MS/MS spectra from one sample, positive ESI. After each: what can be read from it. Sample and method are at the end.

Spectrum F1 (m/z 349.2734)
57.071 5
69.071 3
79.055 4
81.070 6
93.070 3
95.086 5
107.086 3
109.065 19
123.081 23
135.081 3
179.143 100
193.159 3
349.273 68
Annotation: Ion formula C22H37O3+; adduct and structure open. Likely class: Fatty Acyls. Estimated probability 1.00. CE 27.5.

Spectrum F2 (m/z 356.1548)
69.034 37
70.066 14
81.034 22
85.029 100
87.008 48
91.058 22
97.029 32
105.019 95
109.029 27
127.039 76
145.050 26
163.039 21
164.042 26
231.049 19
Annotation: C13H26NO10+; most likely C13H22O10 as [M+NH4]+. No structure assigned. Estimated probability 0.98. CE 27.5.

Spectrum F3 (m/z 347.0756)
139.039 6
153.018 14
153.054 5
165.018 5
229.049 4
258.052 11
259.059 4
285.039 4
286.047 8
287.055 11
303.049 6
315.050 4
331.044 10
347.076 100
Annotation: Putatively Syringetin (C17H14O8, [M+H]+): COc1cc(-c2oc3cc(O)cc(O)c3c(=O)c2O)cc(OC)c1O. CE 27.5.

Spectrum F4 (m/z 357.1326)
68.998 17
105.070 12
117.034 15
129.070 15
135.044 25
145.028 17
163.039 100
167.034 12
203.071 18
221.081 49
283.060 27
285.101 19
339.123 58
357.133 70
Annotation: Ion formula C20H21O6+; adduct and structure open. Estimated probability 0.99. CE 27.5.

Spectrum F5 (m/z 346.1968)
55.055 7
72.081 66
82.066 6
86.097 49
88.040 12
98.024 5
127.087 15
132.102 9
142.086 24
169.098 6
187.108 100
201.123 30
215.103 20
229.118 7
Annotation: C15H28N3O6+; most likely C15H27N3O6 as [M+H]+. No structure assigned. Likely class: Polypeptides. Estimated probability 0.97. CE 27.5.
Structure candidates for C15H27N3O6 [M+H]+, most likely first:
  9% Val-Asp-Ile, CCC(C)C(NC(=O)C(CC(=O)O)NC(=O)C(N)C(C)C)C(=O)O
  7% Val-Asp-Leu, CC(C)CC(NC(=O)C(CC(=O)O)NC(=O)C(N)C(C)C)C(=O)O
  84% something else

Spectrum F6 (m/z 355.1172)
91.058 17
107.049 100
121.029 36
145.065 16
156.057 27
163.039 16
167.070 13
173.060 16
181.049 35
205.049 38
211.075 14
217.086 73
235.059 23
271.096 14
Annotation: Assigned ions: 217.086 C13H13O3+, 205.049 C11H9O4+, 121.029 C7H5O2+, 107.049 C7H7O+. Ion formula C20H19O6+; adduct and structure open. Estimated probability 0.99. CE 27.5.

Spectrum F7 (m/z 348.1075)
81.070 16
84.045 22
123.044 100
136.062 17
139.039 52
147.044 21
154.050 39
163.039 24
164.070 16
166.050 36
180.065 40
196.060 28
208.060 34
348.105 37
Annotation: C17H18NO7+; most likely C17H17NO7 as [M+H]+. No structure assigned. Estimated probability 0.91. CE 27.5.

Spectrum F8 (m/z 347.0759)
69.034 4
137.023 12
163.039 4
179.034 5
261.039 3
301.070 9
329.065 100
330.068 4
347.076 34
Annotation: Ion formula C17H15O8+; adduct and structure open. Estimated probability 0.99. CE 27.5.

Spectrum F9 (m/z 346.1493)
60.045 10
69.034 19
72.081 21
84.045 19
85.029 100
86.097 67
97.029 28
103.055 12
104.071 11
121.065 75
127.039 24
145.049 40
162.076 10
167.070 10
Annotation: Peaks explained: 145.049 C6H9O4+, 121.065 C8H9O+, 85.029 C4H5O2+. Ion formula C15H24NO8+; adduct and structure open. Estimated probability 1.00. CE 27.5.

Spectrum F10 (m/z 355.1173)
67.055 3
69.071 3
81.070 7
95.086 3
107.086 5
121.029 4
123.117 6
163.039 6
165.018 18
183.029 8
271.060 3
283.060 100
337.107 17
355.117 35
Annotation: Ion formula C20H19O6+; adduct and structure open. Estimated probability 1.00. CE 27.5.

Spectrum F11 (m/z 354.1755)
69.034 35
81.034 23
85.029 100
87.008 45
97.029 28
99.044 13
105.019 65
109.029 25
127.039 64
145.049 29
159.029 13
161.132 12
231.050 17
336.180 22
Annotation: C14H28NO9+; most likely C14H24O9 as [M+NH4]+. No structure assigned. Estimated probability 0.96. CE 27.5.
Structure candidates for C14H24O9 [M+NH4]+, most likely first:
  7% CC(C)CCOC1OC(COC(=O)CC(=O)O)C(O)C(O)C1O (in silico)
  5% CCCCCOC1OC(COC(=O)CC(=O)O)C(O)C(O)C1O (in silico)
  88% something else

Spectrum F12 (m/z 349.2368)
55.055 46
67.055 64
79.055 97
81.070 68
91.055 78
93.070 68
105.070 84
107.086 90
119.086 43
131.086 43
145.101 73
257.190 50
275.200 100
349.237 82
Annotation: Fragments: 275.200 C18H27O2+, 145.101 C11H13+, 107.086 C8H11+, 105.070 C8H9+, 91.055 C7H7+, 79.055 C6H7+. Ion formula C21H33O4+; adduct and structure open. Estimated probability 1.00. CE 27.5.
Structure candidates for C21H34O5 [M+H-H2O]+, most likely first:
  38% CCC=CCC1C(=O)C=CC1CCCCCCCC(=O)OCC(O)CO
  62% something else

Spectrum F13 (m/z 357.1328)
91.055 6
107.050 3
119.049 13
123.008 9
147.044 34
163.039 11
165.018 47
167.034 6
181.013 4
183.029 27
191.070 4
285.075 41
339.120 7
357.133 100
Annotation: C20H21O6+; most likely C20H20O6 as [M+H]+. No structure assigned. Estimated probability 0.86. CE 27.5.
Structure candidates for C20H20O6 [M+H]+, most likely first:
  9% Laurifolin (flavonoid), CC1(C)Oc2cc(O)c3c(c2CC1O)OC(c1ccc(O)cc1)CC3=O
  6% Phellodensin D, CC(C)(O)C1Cc2c(cc(O)c3c2OC(c2ccc(O)cc2)CC3=O)O1
  5% CC(C)(O)C1Oc2cc3c(cc2C1O)C(=O)CC(c1ccc(O)cc1)O3
  80% something else

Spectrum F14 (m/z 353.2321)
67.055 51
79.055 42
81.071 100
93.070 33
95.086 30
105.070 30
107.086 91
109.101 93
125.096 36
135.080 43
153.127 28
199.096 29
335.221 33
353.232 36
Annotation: Peaks explained: 109.101 C8H13+, 81.071 C6H9+. Ion formula C20H33O5+; adduct and structure open. Estimated probability 0.98. CE 27.5.

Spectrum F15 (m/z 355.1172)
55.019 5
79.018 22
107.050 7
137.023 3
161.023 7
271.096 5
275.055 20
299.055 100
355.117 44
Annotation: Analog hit: Lupiwighteone | CC(C)=CCc1c(O)cc(O)c2c(=O)c(-c3ccc(O)cc3)coc12 | [M+H]+ | delta +15.9949 | +O. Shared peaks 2, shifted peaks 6. Ion C20H19O6+, neutral C20H18O6. Most simply an extra oxygen (hydroxylated or oxidized form), position undetermined. Treat the relationship as a lead only. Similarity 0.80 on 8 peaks. CE 27.5.

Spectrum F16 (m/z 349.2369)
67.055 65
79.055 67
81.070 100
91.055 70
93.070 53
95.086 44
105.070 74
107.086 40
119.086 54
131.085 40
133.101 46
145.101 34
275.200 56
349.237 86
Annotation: Ion formula C21H33O4+; adduct and structure open. Estimated probability 1.00. CE 27.5.

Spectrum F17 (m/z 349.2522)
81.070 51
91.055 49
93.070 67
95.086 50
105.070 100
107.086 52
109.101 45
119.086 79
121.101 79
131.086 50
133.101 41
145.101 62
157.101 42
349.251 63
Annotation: Unassigned. CE 27.5.

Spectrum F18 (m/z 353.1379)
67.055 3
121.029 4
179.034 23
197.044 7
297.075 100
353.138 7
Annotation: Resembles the [M+H]+ spectrum of Wighteone (CC(C)=CCc1c(O)cc2occ(-c3ccc(O)cc3)c(=O)c2c1O, m/z 339.1227); the precursor differs by +CH2. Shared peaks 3, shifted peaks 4. So [M+H]+ of C21H20O5. Probably one more CH2 (methylated form or homolog); the site is not known. CE 27.5.

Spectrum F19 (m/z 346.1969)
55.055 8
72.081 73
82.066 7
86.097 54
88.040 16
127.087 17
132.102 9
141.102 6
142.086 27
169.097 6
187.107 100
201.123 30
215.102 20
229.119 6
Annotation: Main product ions: 187.107 C8H15N2O3+, 72.081 C4H10N+. C15H28N3O6+; most likely C15H27N3O6 as [M+H]+. No structure assigned. Estimated probability 0.96. CE 27.5.
Structure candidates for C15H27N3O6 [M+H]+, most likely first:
  9% Val-Asp-Ile, CCC(C)C(NC(=O)C(CC(=O)O)NC(=O)C(N)C(C)C)C(=O)O
  7% Val-Asp-Leu, CC(C)CC(NC(=O)C(CC(=O)O)NC(=O)C(N)C(C)C)C(=O)O
  84% something else

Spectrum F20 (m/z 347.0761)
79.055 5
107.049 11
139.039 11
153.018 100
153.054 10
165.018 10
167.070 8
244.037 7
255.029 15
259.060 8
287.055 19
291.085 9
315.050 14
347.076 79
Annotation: Assigned ions: 287.055 C15H11O6+, 153.018 C7H5O4+. Ion formula C17H15O8+; adduct and structure open. Estimated probability 0.99. CE 27.5.

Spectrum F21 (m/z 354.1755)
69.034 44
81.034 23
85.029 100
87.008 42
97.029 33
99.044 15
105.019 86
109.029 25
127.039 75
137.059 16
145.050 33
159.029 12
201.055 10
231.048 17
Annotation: Assigned ions: 127.039 C6H7O3+, 105.019 C3H5O4+, 85.029 C4H5O2+, 69.034 C4H5O+. C14H28NO9+; most likely C14H24O9 as [M+NH4]+. No structure assigned. Likely class: Fatty Acyls. Estimated probability 0.96. CE 27.5.
Structure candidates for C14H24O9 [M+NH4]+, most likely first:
  7% CC(C)CCOC1OC(COC(=O)CC(=O)O)C(O)C(O)C1O (in silico)
  5% CCCCCOC1OC(COC(=O)CC(=O)O)C(O)C(O)C1O (in silico)
  88% something else

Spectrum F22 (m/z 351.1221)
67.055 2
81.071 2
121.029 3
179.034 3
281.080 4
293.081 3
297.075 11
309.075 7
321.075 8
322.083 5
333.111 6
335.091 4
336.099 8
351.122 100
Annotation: C21H19O5+; most likely C21H18O5 as [M+H]+. No structure assigned. Estimated probability 0.90. CE 27.5.

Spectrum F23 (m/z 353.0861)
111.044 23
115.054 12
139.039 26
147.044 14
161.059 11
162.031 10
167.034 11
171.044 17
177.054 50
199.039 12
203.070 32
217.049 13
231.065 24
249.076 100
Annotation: Fragment formulas: 249.076 C13H13O5+, 231.065 C13H11O4+, 203.070 C12H11O3+, 177.054 C10H9O3+, 139.039 C7H7O3+, 111.044 C6H7O2+. C16H17O9+; most likely C16H16O9 as [M+H]+. No structure assigned. Estimated probability 0.86. CE 27.5.

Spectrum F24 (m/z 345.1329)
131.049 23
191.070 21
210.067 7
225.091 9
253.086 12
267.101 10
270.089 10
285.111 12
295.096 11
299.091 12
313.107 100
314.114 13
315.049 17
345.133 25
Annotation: Fragments: 313.107 C18H17O5+, 131.049 C9H7O+. Ion formula C19H21O6+; adduct and structure open. Estimated probability 0.99. CE 27.5.

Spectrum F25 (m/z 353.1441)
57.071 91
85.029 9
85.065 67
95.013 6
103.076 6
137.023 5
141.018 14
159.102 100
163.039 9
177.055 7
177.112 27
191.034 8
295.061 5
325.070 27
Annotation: C14H25O10+; most likely C14H24O10 as [M+H]+. No structure assigned. Estimated probability 0.96. CE 27.5.

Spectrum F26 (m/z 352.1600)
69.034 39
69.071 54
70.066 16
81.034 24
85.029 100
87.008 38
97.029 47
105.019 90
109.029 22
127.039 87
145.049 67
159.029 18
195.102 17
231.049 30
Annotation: C14H26NO9+; most likely C14H22O9 as [M+NH4]+. No structure assigned. Estimated probability 0.97. CE 27.5.
Structure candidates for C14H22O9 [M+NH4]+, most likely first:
  10% CC(C)=CCOC1OC(COC(=O)CC(=O)O)C(O)C(O)C1O (in silico)
  4% C=CC(C)(C)OC1OC(COC(=O)CC(=O)O)C(O)C(O)C1O (in silico)
  86% something else

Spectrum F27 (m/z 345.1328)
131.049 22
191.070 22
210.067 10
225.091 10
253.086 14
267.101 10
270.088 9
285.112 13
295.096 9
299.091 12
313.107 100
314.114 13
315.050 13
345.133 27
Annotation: Ion formula C19H21O6+; adduct and structure open. Estimated probability 0.99. CE 27.5.

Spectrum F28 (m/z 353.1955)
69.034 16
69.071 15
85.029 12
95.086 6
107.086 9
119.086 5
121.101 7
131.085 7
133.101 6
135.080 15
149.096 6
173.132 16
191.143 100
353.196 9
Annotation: Ion formula C19H29O6+; adduct and structure open. Estimated probability 0.99. CE 27.5.

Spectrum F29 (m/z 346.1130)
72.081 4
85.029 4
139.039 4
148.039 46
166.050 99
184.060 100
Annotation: Assigned ions: 184.060 C8H10NO4+, 166.050 C8H8NO3+, 148.039 C8H6NO2+, 139.039 C7H7O3+. Ion formula C14H20NO9+; adduct and structure open. Estimated probability 1.00. CE 27.5.

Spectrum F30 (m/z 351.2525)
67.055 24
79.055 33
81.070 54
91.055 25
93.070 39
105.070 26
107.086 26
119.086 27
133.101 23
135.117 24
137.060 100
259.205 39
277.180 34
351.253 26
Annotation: Ion formula C21H35O4+; adduct and structure open. Estimated probability 1.00. CE 27.5.

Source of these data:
Species named by the depositors: Cyperus rotundus
Instrument: Q Exactive
Data set: Reference metabolome of Cyperus rotundus, several tissues, redundant spectra removed
